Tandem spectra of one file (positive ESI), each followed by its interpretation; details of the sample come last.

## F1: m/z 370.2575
269.267[109]
268.263[952] [C17H34NO+ (loss of C3H2O4)]
184.073[317]
147.080[103] [C10H11O+]
145.101[100] [C11H13+]
137.060[106] [C8H9O2+]
137.046[167]
133.101[106] [C10H13+]
131.085[202] [C10H11+]
129.070[119] [C10H9+]
119.086[157] [C9H11+]
117.070[170] [C9H9+]
109.101[118] [C8H13+]
109.065[138] [C7H9O+]
107.086[192] [C8H11+]
107.049[170] [C7H7O+]
105.070[247] [C8H9+]
95.086[302] [C7H11+]
95.049[148] [C6H7O+]
93.070[326] [C7H9+]
91.055[338] [C7H7+]
86.097[198] [C5H12N+]
85.029[1000] [C4H5O2+]
84.081[126] [C5H10N+]
83.086[91] [C6H11+]
81.070[416] [C6H9+]
81.034[205] [C5H5O+]
79.055[397] [C6H7+]
71.086[154] [C5H11+]
69.071[234] [C5H9+]
67.055[420] [C5H7+]
60.081[128] [C3H10N+]
57.071[162] [C4H9+]
57.034[109] [C3H5O+]
55.055[178] [C4H7+]
55.019[117] [C3H3O+]
Best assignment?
acylcarnitine; CAR 13:2;O; C20H35NO5; [M+H]+. The places of the oxygens and of any double bond are not determined. Retention time: 163 s.

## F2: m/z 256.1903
256.192[42] [precursor]
241.216[28]
195.138[56] [C12H19O2+ (loss of C2H7NO)]
144.066[95] [C6H10NO3+ (loss of C8H16)]
131.086[22]
129.070[25]
128.071[24]
127.058[50]
127.039[249] [C6H7O3+ (loss of C8H19N)]
126.055[755] [C6H8NO2+ (loss of C8H18O)]
117.070[23]
113.133[53] [C8H17+ (loss of C6H9NO3)]
109.101[33]
107.086[22]
104.107[40] [C5H14NO+ (loss of C9H12O2)]
100.076[22]
99.063[31]
99.044[207] [C5H7O2+ (loss of C9H19NO)]
98.060[624] [C5H8NO+ (loss of C9H18O2)]
95.086[47] [C7H11+ (loss of C7H15NO3)]
93.070[30]
91.055[33]
88.076[39]
83.086[24]
81.070[43] [C6H9+ (loss of C8H17NO3)]
81.034[29]
79.055[25]
72.089[53]
71.086[1000] [C5H11+ (loss of C9H15NO3)]
69.070[37]
67.055[43] [C5H7+ (loss of C9H19NO3)]
62.061[44] [C2H8NO+ (loss of C12H18O2)]
58.074[33]
57.071[786] [C4H9+ (loss of C10H17NO3)]
55.055[61] [C4H7+]
53.039[26]
Identity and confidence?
The ion is C14H26NO3+. Estimated probability 1.00. Retention time: 164 s.

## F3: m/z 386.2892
384.394[222]
331.129[278]
184.073[1000]
175.015[295]
143.085[147] [C11H11+]
137.046[178] [C4H9O5+]
133.101[179] [C10H13+]
131.085[233] [C10H11+]
130.086[156] [C6H12NO2+]
129.070[160] [C10H9+]
125.000[223]
119.086[179] [C9H11+]
117.070[298] [C9H9+]
112.112[211] [C7H14N+]
109.065[212] [C7H9O+]
107.086[159] [C8H11+]
107.049[260] [C7H7O+]
105.070[388] [C8H9+]
95.086[317] [C7H11+]
95.050[159] [C6H7O+]
93.070[432] [C7H9+]
91.055[521] [C7H7+]
86.097[421] [C5H12N+]
85.029[791] [C4H5O2+]
84.081[571] [C5H10N+]
83.050[167] [C5H7O+]
81.070[475] [C6H9+]
81.034[203] [C5H5O+]
79.055[411] [C6H7+]
72.081[247] [C4H10N+]
71.086[173] [C5H11+]
69.070[206] [C5H9+]
67.055[475] [C5H7+]
57.071[192] [C4H9+]
57.034[148] [C3H5O+]
55.055[234] [C4H7+]
Which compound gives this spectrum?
[M+H]+ of CAR 14:1;O, C21H39NO5 (rule-based lipid annotation). The places of the oxygens and of any double bond are not determined. Retention time: 164 s.

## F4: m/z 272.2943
272.294[1000] [precursor]
254.284[7]
226.252[16]
131.085[7]
129.070[7]
117.070[7]
91.054[9]
85.102[64] [C6H13+ (loss of C11H25NO)]
71.086[120] [C5H11+]
69.070[7]
67.055[8]
62.061[228] [C2H8NO+]
58.074[8]
57.071[225] [C4H9+]
55.055[11] [C4H7+]
What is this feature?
Ion C17H38NO+, likely [M+H]+ of C17H37NO; structure open. Estimated probability 0.99. Retention time: 166 s.
Possible structures for C17H37NO [M+H]+ (probability): CCCCCCCCCCCCCC(C)NCCO (in silico) 12% | 2-pentadecoxyethanamine, CCCCCCCCCCCCCCCOCCN 10% | none of these 78%

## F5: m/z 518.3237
518.325[161] [precursor]
501.317[11]
500.314[38]
185.077[47]
184.073[1000]
131.086[11]
125.000[258] [C2H6O4P+]
107.086[11]
105.111[30]
105.070[14]
104.107[660] [C5H14NO+]
98.984[36]
95.086[18]
93.070[21]
91.055[22]
87.100[20]
86.097[434] [C5H12N+]
84.081[11]
81.070[25]
79.055[27]
71.074[47]
69.071[11]
67.055[31]
60.081[118] [C3H10N+]
58.066[14]
55.055[12]
Which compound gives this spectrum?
LPC 18:3, C26H48NO7P, [M+H]+; lysophosphatidylcholine by its class-specific fragments. Double-bond position and branching are not determined. Retention time: 166 s.

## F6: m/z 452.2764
434.267[63] [C21H41NO6P+ (loss of H2O)]
393.240[104] [C19H38O6P+ (loss of C2H5NO)]
391.223[70]
312.261[217]
311.258[1000] [C19H35O3+ (loss of C2H8NO4P)]
282.279[157] [C18H36NO+ (loss of C3H7O6P)]
280.263[104] [C18H34NO+ (loss of C3H9O6P)]
184.073[909]
183.005[208] [C4H8O6P+]
155.010[206] [C3H8O5P+]
137.046[129]
125.000[361] [C2H6O4P+]
121.101[91] [C9H13+]
109.101[75] [C8H13+]
107.086[85] [C8H11+]
104.107[614] [C5H14NO+]
98.985[249] [H4O4P+]
97.102[78] [C7H13+]
95.086[193] [C7H11+]
93.070[117] [C7H9+]
91.055[63] [C7H7+]
86.097[601] [C5H12N+]
84.081[89] [C5H10N+]
83.086[177] [C6H11+]
81.070[229] [C6H9+]
79.055[109] [C6H7+]
71.086[79] [C5H11+]
71.074[65]
70.066[58] [C4H8N+]
69.070[242] [C5H9+]
67.055[204] [C5H7+]
62.061[306] [C2H8NO+]
60.081[156] [C3H10N+]
57.071[144] [C4H9+]
57.034[143] [C3H5O+]
55.055[179] [C4H7+]
Annotation?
The ion is C21H43NO7P+. Estimated probability 0.99. Retention time: 166 s.

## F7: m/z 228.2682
228.268[1000] [precursor]
193.158[31]
175.148[35]
171.117[25]
169.101[33]
159.117[27]
157.101[35]
155.085[26]
149.133[39]
143.085[37]
142.086[115]
135.117[33]
133.101[38]
131.086[46]
119.086[33]
117.070[36]
109.101[94]
107.086[53]
105.070[38]
97.102[37] [C7H13+ (loss of C8H21N)]
97.065[25]
95.086[182]
93.070[85]
91.055[52]
85.102[169] [C6H13+ (loss of C9H21N)]
83.086[78] [C6H11+ (loss of C9H23N)]
81.070[112]
79.055[51]
71.086[321] [C5H11+ (loss of C10H23N)]
70.066[101]
69.070[72] [C5H9+ (loss of C10H25N)]
67.055[120]
60.082[28]
58.066[30]
57.071[477] [C4H9+ (loss of C11H25N)]
55.055[83] [C4H7+ (loss of C11H27N)]
Annotation?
Ion C15H34N+, likely [M+NH4]+ of C15H30; structure open. Estimated probability 0.91. Retention time: 167 s.

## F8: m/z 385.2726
385.273[755] [precursor]
184.073[100]
171.117[47] [C13H15+]
159.117[73] [C12H15+]
157.101[63] [C12H13+]
147.117[71] [C11H15+]
145.101[153] [C11H13+]
143.085[95] [C11H11+]
135.117[44] [C10H15+]
133.101[153] [C10H13+]
131.086[257] [C10H11+]
129.070[130] [C10H9+]
121.101[124] [C9H13+]
119.086[293] [C9H11+]
117.070[271] [C9H9+]
109.101[89] [C8H13+]
107.086[244] [C8H11+]
105.070[488] [C8H9+]
95.086[362] [C7H11+]
95.050[111] [C6H7O+]
93.070[682] [C7H9+]
92.058[56]
91.055[1000] [C7H7+]
86.097[44]
85.029[113] [C4H5O2+]
83.050[44] [C5H7O+]
81.070[557] [C6H9+]
80.058[45]
79.055[891] [C6H7+]
71.050[57] [C4H7O+]
69.070[148] [C5H9+]
67.055[989] [C5H7+]
65.039[71] [C5H5+]
57.034[207] [C3H5O+]
55.055[189] [C4H7+]
53.039[104] [C4H5+]
Annotation?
The ion is C25H37O3+. Estimated probability 0.99. Retention time: 170 s.

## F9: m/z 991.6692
991.671[40] [precursor]
599.440[10]
497.342[110]
496.339[542]
478.329[45] [C24H49NO6P+]
313.273[16]
185.077[41]
184.073[1000]
125.000[252] [C2H6O4P+]
105.110[29]
104.107[828] [C5H14NO+]
98.984[31]
87.100[17]
86.097[438] [C5H12N+]
71.073[45]
What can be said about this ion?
The ion is C48H101N2O14P2+. Likely class: Glycerophospholipids. Estimated probability 0.98. Retention time: 170 s.

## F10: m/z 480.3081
478.329[230]
462.298[44] [C23H45NO6P+ (loss of H2O)]
419.256[46] [C21H40O6P+ (loss of C2H7NO)]
340.292[212]
339.289[1000] [C21H39O3+ (loss of C2H8NO4P)]
338.276[55]
337.273[120] [C21H37O3+ (loss of C2H10NO4P)]
308.294[89] [C20H38NO+ (loss of C3H9O6P)]
265.252[34]
184.073[216]
181.026[47] [C5H10O5P+]
163.015[75] [C5H8O4P+]
155.010[54] [C3H8O5P+]
135.117[42] [C10H15+]
125.000[293] [C2H6O4P+]
121.101[65] [C9H13+]
109.101[71] [C8H13+]
107.086[45] [C8H11+]
104.107[542] [C5H14NO+]
98.984[111] [H4O4P+]
97.101[83] [C7H13+]
95.086[160] [C7H11+]
93.070[67] [C7H9+]
86.097[554] [C5H12N+]
83.086[147] [C6H11+]
81.070[152] [C6H9+]
79.055[46] [C6H7+]
71.086[57] [C5H11+]
71.074[100]
69.070[237] [C5H9+]
67.055[153] [C5H7+]
62.061[242] [C2H8NO+]
60.081[75] [C3H10N+]
57.071[95] [C4H9+]
57.034[70] [C3H5O+]
55.055[154] [C4H7+]
Identity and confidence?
The ion is C23H47NO7P+. Estimated probability 1.00. Retention time: 172 s.

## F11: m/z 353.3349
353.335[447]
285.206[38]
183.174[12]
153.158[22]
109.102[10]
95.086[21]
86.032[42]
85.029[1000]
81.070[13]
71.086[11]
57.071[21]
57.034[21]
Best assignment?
No annotation. Retention time: 172 s.

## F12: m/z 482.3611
482.361[217] [precursor]
480.345[40]
463.302[14]
341.297[27]
340.292[172]
339.289[49]
309.298[13]
185.076[19]
184.073[231]
181.026[21]
155.010[15]
126.003[10]
125.000[236] [C2H6O4P+]
109.101[11]
105.111[65]
104.107[1000] [C5H14NO+]
98.985[54]
97.102[13]
95.086[22]
87.100[32]
86.097[362] [C5H12N+]
85.102[11] [C6H13+]
83.086[23]
81.071[23]
72.081[21]
71.086[18] [C5H11+]
71.074[44]
70.074[11]
69.071[39]
67.055[20]
62.061[58]
60.081[120] [C3H10N+]
58.066[10]
57.071[28] [C4H9+]
57.034[14]
55.055[30]
What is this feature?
C24H52NO6P, [M+H]+: LPC O-16:0 or an isomer (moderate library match). Branching and the place of the chain on the backbone are not determined. Retention time: 172 s.

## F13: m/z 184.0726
184.073[1000]
143.085[36]
141.959[38]
141.070[29]
140.107[40]
139.988[32]
137.096[27]
129.070[35]
125.000[507] [C2H6O4P+ (loss of C3H9N)]
123.080[27]
117.980[69]
116.972[123]
115.964[61]
114.956[143]
113.964[87]
109.101[28]
109.065[27]
107.086[40]
105.034[34]
98.985[82] [H4O4P+ (loss of C5H11N)]
98.962[28]
95.086[43]
93.070[46]
91.055[27]
87.100[45]
86.097[648] [C5H12N+ (loss of H3PO4)]
81.071[60]
79.055[37]
72.938[27]
71.074[51]
71.050[28]
69.070[37]
67.055[51]
60.081[139] [C3H10N+ (loss of C2H5O4P)]
57.071[31]
55.055[49]
What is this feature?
[M]+ of C5H15NO4P. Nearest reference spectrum Phosphocholine, C[N+](C)(C)CCOP(=O)(O)O; the fit is partial, so an isomer is as likely. Possibly an in-source product of F9. Retention time: 173 s.

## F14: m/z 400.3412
400.342[434] [precursor]
398.328[12]
341.268[32]
283.263[118] [C18H35O2+ (loss of C5H11NO2)]
184.073[70]
144.102[23]
137.046[64]
125.000[16]
95.086[23]
86.097[28]
86.032[39]
85.102[16]
85.029[1000] [C4H5O2+]
83.086[13]
81.070[17]
71.086[27]
69.071[10]
67.055[17]
60.081[104] [C3H10N+]
57.071[40]
57.034[22]
What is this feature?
The ion is C23H46NO4+. Estimated probability 1.00. Retention time: 173 s.

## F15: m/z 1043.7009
1043.702[28] [precursor]
548.371[36]
546.355[12]
524.362[11]
523.358[88]
522.355[338]
521.342[22]
520.339[59]
504.344[26]
497.342[18]
496.339[57]
185.077[57]
184.073[1000]
125.000[243] [C2H6O4P+]
105.110[22]
104.107[472] [C5H14NO+]
98.984[32]
87.100[18]
86.097[376] [C5H12N+]
What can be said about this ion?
The ion is C52H105N2O14P2+. Estimated probability 0.99. Retention time: 173 s.

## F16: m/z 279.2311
279.231[342] [precursor]
277.215[90]
261.221[37]
235.000[70]
209.153[39]
195.138[35]
191.143[35]
179.143[44] [C12H19O+ (loss of C6H12O)]
173.133[64]
161.132[39]
151.148[39]
149.132[81] [C11H17+ (loss of C7H14O2)]
137.133[118] [C10H17+ (loss of C8H14O2)]
135.117[87] [C10H15+ (loss of C8H16O2)]
133.101[43] [C10H13+ (loss of C8H18O2)]
131.086[65] [C10H11+ (loss of C8H20O2)]
123.117[136] [C9H15+ (loss of C9H16O2)]
121.101[103] [C9H13+ (loss of C9H18O2)]
119.085[39]
109.101[253] [C8H13+ (loss of C10H18O2)]
107.086[117] [C8H11+ (loss of C10H20O2)]
105.070[61] [C8H9+ (loss of C10H22O2)]
96.089[42]
95.086[804] [C7H11+ (loss of C11H20O2)]
93.070[192] [C7H9+ (loss of C11H22O2)]
91.055[95] [C7H7+ (loss of C11H24O2)]
83.086[55] [C6H11+ (loss of C12H20O2)]
82.074[53]
81.070[1000] [C6H9+ (loss of C12H22O2)]
79.055[198] [C6H7+]
71.086[37]
71.050[34]
69.070[119] [C5H9+]
68.058[55]
67.055[875] [C5H7+]
55.055[91] [C4H7+]
Identity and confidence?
The ion is C18H31O2+. Estimated probability 1.00. Retention time: 174 s.

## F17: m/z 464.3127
464.313[1000] [precursor]
447.306[112]
446.303[484] [C23H45NO5P+ (loss of H2O)]
390.274[60]
311.313[144]
310.310[621] [C20H40NO+ (loss of C3H7O5P)]
293.303[188]
292.299[854] [C20H38N+ (loss of C3H9O6P)]
184.073[200]
173.021[59] [C3H10O6P+]
155.010[98] [C3H8O5P+]
142.027[48] [C2H9NO4P+]
125.000[61] [C2H6O4P+]
109.101[80] [C8H13+]
107.086[34]
98.985[182] [H4O4P+]
98.097[38] [C6H12N+]
97.102[55] [C7H13+]
96.081[35] [C6H10N+]
95.086[201] [C7H11+]
93.070[65] [C7H9+]
86.097[68] [C5H12N+]
84.081[305] [C5H10N+]
83.086[108] [C6H11+]
82.066[62] [C5H8N+]
81.070[235] [C6H9+]
81.034[60] [C5H5O+]
79.055[63] [C6H7+]
70.066[89] [C4H8N+]
69.071[134] [C5H9+]
67.055[211] [C5H7+]
62.061[42] [C2H8NO+]
58.066[82] [C3H8N+]
57.071[65] [C4H9+]
56.050[115] [C3H6N+]
55.055[155] [C4H7+]
What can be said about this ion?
The ion is C23H47NO6P+. Estimated probability 1.00. Retention time: 174 s.

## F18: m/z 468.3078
468.307[63] [precursor]
466.322[36]
451.303[19]
450.297[72] [C22H45NO6P+ (loss of H2O)]
407.256[82] [C20H40O6P+ (loss of C2H7NO)]
328.292[260]
327.289[1000] [C20H39O3+ (loss of C2H8NO4P)]
296.295[102] [C19H38NO+ (loss of C3H9O6P)]
216.063[34]
184.073[481]
155.010[85] [C3H8O5P+]
142.026[36]
125.000[144] [C2H6O4P+]
109.101[55] [C8H13+]
105.070[17]
104.107[154] [C5H14NO+]
98.985[107] [H4O4P+]
97.101[42] [C7H13+]
95.086[113] [C7H11+]
91.055[36]
86.097[178] [C5H12N+]
85.102[80] [C6H13+]
85.029[340] [C4H5O2+]
84.081[52] [C5H10N+]
83.086[66] [C6H11+]
81.070[123] [C6H9+]
72.081[20]
71.086[171] [C5H11+]
69.070[71] [C5H9+]
67.055[71] [C5H7+]
62.061[325] [C2H8NO+]
60.081[80] [C3H10N+]
58.066[34]
57.071[257] [C4H9+]
57.034[84] [C3H5O+]
55.055[53] [C4H7+]
Best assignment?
The ion is C22H47NO7P+. Estimated probability 0.99. Retention time: 175 s.

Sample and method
Organism: Mus musculus
Instrument: Q Exactive
Material: heart slices
Latitude and longitude as deposited: 35.19 N, 97.44 W
Extract: methanol-water (1:1)
Method: C8 column, positive mode, Q Exactive
Data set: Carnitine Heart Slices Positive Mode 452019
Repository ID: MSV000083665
